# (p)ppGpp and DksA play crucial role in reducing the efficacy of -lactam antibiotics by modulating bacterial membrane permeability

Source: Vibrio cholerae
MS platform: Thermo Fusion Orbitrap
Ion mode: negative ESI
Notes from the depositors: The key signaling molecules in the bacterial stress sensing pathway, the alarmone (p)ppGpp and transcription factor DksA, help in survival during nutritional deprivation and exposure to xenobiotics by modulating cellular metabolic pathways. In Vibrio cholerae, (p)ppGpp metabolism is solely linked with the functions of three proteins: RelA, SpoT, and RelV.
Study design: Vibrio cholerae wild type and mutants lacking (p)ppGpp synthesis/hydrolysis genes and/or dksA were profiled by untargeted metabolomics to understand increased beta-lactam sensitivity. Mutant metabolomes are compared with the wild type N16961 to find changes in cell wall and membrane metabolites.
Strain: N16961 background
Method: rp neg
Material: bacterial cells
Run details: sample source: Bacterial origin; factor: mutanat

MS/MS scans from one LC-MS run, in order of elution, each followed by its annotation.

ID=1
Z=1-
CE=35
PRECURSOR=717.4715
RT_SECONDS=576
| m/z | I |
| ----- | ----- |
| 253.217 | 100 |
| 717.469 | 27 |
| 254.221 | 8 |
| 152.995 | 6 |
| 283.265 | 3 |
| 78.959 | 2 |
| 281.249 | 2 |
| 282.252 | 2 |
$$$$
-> Lipid: PG 16:1_16:1 (C38H71O10P, [M-H]-).
Peaks: 717.469 = C38H70O10P- precursor; 253.217 = C16H29O2-; 152.995 = C3H6O5P-

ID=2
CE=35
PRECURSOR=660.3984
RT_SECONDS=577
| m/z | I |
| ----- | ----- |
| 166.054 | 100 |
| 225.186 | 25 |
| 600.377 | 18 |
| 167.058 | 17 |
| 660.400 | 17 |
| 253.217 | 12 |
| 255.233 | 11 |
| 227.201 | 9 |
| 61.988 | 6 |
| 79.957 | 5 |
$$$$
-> Unassigned.

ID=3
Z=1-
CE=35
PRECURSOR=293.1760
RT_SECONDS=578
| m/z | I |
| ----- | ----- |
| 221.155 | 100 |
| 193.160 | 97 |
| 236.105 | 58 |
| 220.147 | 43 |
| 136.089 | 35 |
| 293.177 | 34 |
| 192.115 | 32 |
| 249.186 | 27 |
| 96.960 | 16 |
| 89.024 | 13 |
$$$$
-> Precursor ion composition C17H25O4-; no structure assigned.
Peaks: 293.177 = C17H25O4- precursor; 249.186 = C16H25O2- (loss of CO2); 236.105 = C13H16O4-•; 221.155 = C14H21O2- (loss of C3H4O2); 220.147 = C14H20O2-•; 193.160 = C13H21O-; 192.115 = C12H16O2-•; 136.089 = C9H12O-•; 89.024 = C3H5O3-
